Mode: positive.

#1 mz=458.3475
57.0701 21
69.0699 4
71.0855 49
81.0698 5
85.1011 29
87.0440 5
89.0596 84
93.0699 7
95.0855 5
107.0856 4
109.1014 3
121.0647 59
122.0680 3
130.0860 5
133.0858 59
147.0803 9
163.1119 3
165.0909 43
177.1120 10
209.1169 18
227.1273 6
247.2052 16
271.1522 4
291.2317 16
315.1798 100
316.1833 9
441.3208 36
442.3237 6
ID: The ion is C25H48NO6+. Likely class: Benzene and substituted derivatives. Estimated probability 1.00. tR 7.1 min.
Annotated peaks: 57.0701 C4H9+; 69.0699 C5H9+; 71.0855 C5H11+; 81.0698 C6H9+; 85.1011 C6H13+; 87.0440 C4H7O2+; 93.0699 C7H9+; 95.0855 C7H11+; 107.0856 C8H11+; 121.0647 C8H9O+; 147.0803 C10H11O+; 165.0909 C10H13O2+; 209.1169 C12H17O3+; 227.1273 C12H19O4+; 247.2052 C17H27O+; 315.1798 C16H27O6+ (C9H21N lost); 441.3208 C25H45O6+ (NH3 lost)

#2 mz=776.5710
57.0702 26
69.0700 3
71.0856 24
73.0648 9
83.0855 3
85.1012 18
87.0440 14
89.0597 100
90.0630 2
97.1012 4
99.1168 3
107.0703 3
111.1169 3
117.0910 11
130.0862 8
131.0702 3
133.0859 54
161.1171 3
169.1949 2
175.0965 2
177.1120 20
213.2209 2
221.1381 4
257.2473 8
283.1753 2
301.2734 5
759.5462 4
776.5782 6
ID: C38H82NO14+; most likely C38H78O14 as [M+NH4]+. No structure assigned. Likely class: Organooxygen compounds. Estimated probability 0.92. tR 7.2 min.
Candidates for C38H78O14 [M+NH4]+, with the chance of each: CCCCCCCCCCCCOCCOCCOCCOCCOCCOCCOCCOCCOCCOCCOCCOCCOCCO 0.47; not listed 0.53
Annotated peaks: 57.0702 C4H9+; 71.0856 C5H11+; 73.0648 C4H9O+; 85.1012 C6H13+; 87.0440 C4H7O2+; 89.0597 C4H9O2+; 97.1012 C7H13+; 117.0910 C6H13O2+; 133.0859 C6H13O3+; 177.1120 C8H17O4+; 257.2473 C16H33O2+; 301.2734 C18H37O3+; 776.5782 precursor

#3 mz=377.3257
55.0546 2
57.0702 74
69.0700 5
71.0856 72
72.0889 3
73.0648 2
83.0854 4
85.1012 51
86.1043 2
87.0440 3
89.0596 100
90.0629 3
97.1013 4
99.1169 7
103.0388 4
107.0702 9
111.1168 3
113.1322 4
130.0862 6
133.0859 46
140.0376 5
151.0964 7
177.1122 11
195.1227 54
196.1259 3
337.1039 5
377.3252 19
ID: The ion is C21H45O5+. Likely class: Organooxygen compounds. Estimated probability 1.00. tR 7.3 min.
Annotated peaks: 57.0702 C4H9+; 69.0700 C5H9+; 71.0856 C5H11+; 85.1012 C6H13+; 99.1169 C7H15+; 107.0702 C4H11O3+; 151.0964 C6H15O4+; 195.1227 C8H19O5+ (C13H26 lost); 377.3252 precursor

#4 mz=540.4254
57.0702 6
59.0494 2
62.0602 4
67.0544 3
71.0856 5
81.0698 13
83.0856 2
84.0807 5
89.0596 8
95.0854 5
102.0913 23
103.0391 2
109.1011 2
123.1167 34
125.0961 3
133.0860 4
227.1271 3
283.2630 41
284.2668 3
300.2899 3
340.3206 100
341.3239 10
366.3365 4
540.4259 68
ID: C31H58NO6+; most likely C31H57NO6 as [M+H]+. No structure assigned. Likely class: Fatty Acyls. Estimated probability 0.93. tR 7.4 min.
Candidates for C31H57NO6 [M+H]+, with the chance of each: CCCCCCCCCCCCCCCC(=O)OCCN1C(C)(C)CC(OC(=O)CCC(=O)O)CC1(C)C (in silico) 0.23; not listed 0.77
Annotated peaks: 57.0702 C4H9+; 71.0856 C5H11+; 81.0698 C6H9+; 84.0807 C5H10N+; 95.0854 C7H11+; 102.0913 C5H12NO+; 123.1167 C9H15+; 283.2630 C18H35O2+; 340.3206 C21H42NO2+; 366.3365 C23H44NO2+ (C8H14O4 lost); 540.4259 precursor

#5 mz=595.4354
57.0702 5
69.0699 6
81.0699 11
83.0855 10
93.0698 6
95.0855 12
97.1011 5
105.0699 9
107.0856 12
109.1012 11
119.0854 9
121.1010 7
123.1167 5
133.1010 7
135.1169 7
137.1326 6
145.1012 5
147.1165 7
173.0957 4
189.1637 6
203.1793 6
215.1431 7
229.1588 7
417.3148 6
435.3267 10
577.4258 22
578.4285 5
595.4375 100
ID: Formula only (level 4): ion C38H59O5+; adduct uncertain. tR 7.5 min.
Annotated peaks: 57.0702 C4H9+; 69.0699 C5H9+; 81.0699 C6H9+; 83.0855 C6H11+; 93.0698 C7H9+; 95.0855 C7H11+; 97.1011 C7H13+; 105.0699 C8H9+; 107.0856 C8H11+; 109.1012 C8H13+; 119.0854 C9H11+; 121.1010 C9H13+; 123.1167 C9H15+; 133.1010 C10H13+; 135.1169 C10H15+; 137.1326 C10H17+; 145.1012 C11H13+; 147.1165 C11H15+; 173.0957 C12H13O+; 189.1637 C14H21+; 203.1793 C15H23+; 215.1431 C15H19O+; 229.1588 C16H21O+; 417.3148 C30H41O+ (C8H18O4 lost); 435.3267 C30H43O2+ (C8H16O3 lost); 577.4258 C38H57O4+ (H2O lost); 595.4375 precursor

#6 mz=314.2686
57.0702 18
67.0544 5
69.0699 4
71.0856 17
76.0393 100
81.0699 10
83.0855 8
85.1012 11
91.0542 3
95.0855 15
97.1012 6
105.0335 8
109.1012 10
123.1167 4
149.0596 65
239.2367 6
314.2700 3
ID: [M+H]+ of C18H35NO3. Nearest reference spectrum N-palmitoylglycine, CCCCCCCCCCCCCCCC(=O)NCC(=O)O; the fit is partial, so an isomer is as likely. Branching and double-bond position are not determined by this spectrum. Belongs to Organic acids and derivatives > Carboxylic acids and derivatives. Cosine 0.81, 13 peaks. tR 7.5 min.
Annotated peaks: 57.0702 C4H9+; 67.0544 C5H7+; 69.0699 C5H9+; 71.0856 C5H11+; 76.0393 C2H6NO2+; 81.0699 C6H9+; 83.0855 C6H11+; 85.1012 C6H13+; 95.0855 C7H11+; 97.1012 C7H13+; 109.1012 C8H13+; 123.1167 C9H15+ (C9H21NO3 lost); 314.2700 precursor

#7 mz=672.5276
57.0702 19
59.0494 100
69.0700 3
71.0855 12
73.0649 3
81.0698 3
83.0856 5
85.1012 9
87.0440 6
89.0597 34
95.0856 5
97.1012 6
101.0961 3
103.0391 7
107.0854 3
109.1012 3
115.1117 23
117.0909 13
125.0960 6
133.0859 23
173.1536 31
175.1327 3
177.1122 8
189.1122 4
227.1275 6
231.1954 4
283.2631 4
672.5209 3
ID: C34H74NO11+; most likely C34H70O11 as [M+NH4]+. No structure assigned. Likely class: Organooxygen compounds. Estimated probability 0.96. tR 7.5 min.
Candidates for C34H70O11 [M+NH4]+, with the chance of each: CCCCOC(C)COC(C)COC(C)COC(C)COC(C)COC(C)COC(C)COC(C)COC(C)COC(C)CO 0.20; CCCCOCC(C)OCC(C)OCC(C)OCC(C)OCC(C)OCC(C)OCC(C)OCC(C)OCC(C)OCC(C)O (in silico) 0.18; not listed 0.62
Annotated peaks: 57.0702 C4H9+; 59.0494 C3H7O+; 71.0855 C5H11+; 83.0856 C6H11+; 85.1012 C6H13+; 87.0440 C4H7O2+; 89.0597 C4H9O2+; 95.0856 C7H11+; 97.1012 C7H13+; 103.0391 C4H7O3+; 115.1117 C7H15O+; 117.0909 C6H13O2+; 125.0960 C8H13O+; 133.0859 C6H13O3+; 173.1536 C10H21O2+; 177.1122 C8H17O4+; 227.1275 C12H19O4+; 231.1954 C13H27O3+; 672.5209 precursor

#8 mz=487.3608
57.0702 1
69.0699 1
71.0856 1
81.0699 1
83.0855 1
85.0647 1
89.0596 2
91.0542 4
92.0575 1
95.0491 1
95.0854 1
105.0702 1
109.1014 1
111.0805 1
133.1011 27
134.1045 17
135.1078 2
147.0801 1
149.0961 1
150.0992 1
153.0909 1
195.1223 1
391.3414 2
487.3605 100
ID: C25H52NaO7+; most likely C25H52O7 as [M+Na]+. No structure assigned. Likely class: Organooxygen compounds. This ion alone may not settle the call. Estimated probability 0.91. tR 7.6 min.
Annotated peaks: 57.0702 C4H9+; 91.0542 C7H7+; 133.1011 C10H13+; 391.3414 C22H47O5+ (C3H5NaO2 lost); 487.3605 precursor

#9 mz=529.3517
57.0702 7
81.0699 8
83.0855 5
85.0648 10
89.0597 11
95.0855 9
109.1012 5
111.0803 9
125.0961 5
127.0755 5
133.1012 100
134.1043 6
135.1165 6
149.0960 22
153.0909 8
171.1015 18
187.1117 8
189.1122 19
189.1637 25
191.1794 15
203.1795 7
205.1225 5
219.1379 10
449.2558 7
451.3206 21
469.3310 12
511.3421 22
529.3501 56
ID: Formula only (level 4): ion C32H49O6+; adduct uncertain. tR 7.6 min.
Annotated peaks: 57.0702 C4H9+; 81.0699 C6H9+; 83.0855 C6H11+; 85.0648 C5H9O+; 95.0855 C7H11+; 109.1012 C8H13+; 111.0803 C7H11O+; 125.0961 C8H13O+; 127.0755 C7H11O2+; 133.1012 C10H13+; 135.1165 C10H15+; 149.0960 C10H13O+; 153.0909 C9H13O2+; 171.1015 C9H15O3+; 187.1117 C13H15O+; 189.1122 C9H17O4+; 189.1637 C14H21+; 191.1794 C14H23+; 203.1795 C15H23+; 205.1225 C13H17O2+; 219.1379 C14H19O2+; 451.3206 C30H43O3+ (C2H6O3 lost); 469.3310 C30H45O4+ (C2H4O2 lost); 511.3421 C32H47O5+ (H2O lost); 529.3501 precursor

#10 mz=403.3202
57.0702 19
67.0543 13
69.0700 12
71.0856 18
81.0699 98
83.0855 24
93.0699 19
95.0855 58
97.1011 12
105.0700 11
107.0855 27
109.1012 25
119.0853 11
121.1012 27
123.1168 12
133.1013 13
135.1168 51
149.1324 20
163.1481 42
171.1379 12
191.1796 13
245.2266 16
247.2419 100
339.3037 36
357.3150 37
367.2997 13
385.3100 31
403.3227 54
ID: The ion is C26H43O3+. Estimated probability 1.00. tR 7.7 min.
Annotated peaks: 57.0702 C4H9+; 67.0543 C5H7+; 69.0700 C5H9+; 71.0856 C5H11+; 81.0699 C6H9+; 83.0855 C6H11+; 93.0699 C7H9+; 95.0855 C7H11+; 97.1011 C7H13+; 105.0700 C8H9+; 107.0855 C8H11+; 109.1012 C8H13+; 119.0853 C9H11+; 121.1012 C9H13+; 123.1168 C9H15+; 133.1013 C10H13+; 135.1168 C10H15+; 149.1324 C11H17+; 163.1481 C12H19+; 171.1379 C10H19O2+; 191.1796 C14H23+; 245.2266 C18H29+ (C8H14O3 lost); 247.2419 C18H31+ (C8H12O3 lost); 339.3037 C25H39+ (CH2O2 + H2O lost); 357.3150 C25H41O+ (CH2O2 lost); 367.2997 C26H39O+ (2 H2O lost); 385.3100 C26H41O2+ (H2O lost); 403.3227 precursor

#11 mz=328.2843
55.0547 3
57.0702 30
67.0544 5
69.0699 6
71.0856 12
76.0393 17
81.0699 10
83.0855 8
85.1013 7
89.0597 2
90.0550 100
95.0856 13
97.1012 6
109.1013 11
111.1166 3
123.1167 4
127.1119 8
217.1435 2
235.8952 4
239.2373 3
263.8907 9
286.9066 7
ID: C19H38NO3+; most likely C19H37NO3 as [M+H]+. No structure assigned. Likely class: Carboxylic acids and derivatives. Estimated probability 0.98. tR 7.7 min.
Annotated peaks: 57.0702 C4H9+; 67.0544 C5H7+; 69.0699 C5H9+; 71.0856 C5H11+; 76.0393 C2H6NO2+; 81.0699 C6H9+; 83.0855 C6H11+; 85.1013 C6H13+; 90.0550 C3H8NO2+; 95.0856 C7H11+; 97.1012 C7H13+; 109.1013 C8H13+; 123.1167 C9H15+; 127.1119 C8H15O+

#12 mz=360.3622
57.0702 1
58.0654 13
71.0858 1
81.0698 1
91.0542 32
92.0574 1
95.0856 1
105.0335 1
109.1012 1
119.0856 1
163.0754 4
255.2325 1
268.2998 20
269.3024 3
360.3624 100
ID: The ion is C25H46N+. Likely class: Benzene and substituted derivatives. Estimated probability 1.00. tR 7.7 min.
Annotated peaks: 58.0654 C3H8N+; 91.0542 C7H7+; 268.2998 C18H38N+ (C7H8 lost); 360.3624 precursor

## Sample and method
Source given for the study: built environment
Mass spectrometer: Q Exactive
Preparation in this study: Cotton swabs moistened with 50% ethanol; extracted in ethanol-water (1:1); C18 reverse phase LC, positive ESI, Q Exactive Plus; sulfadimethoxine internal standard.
Surface location: building_door_handle
Method: C18 positive ESI Q Exactive Plus
Setting: research building
Extract: 50% ethanol
Material: metal surface swab
Study: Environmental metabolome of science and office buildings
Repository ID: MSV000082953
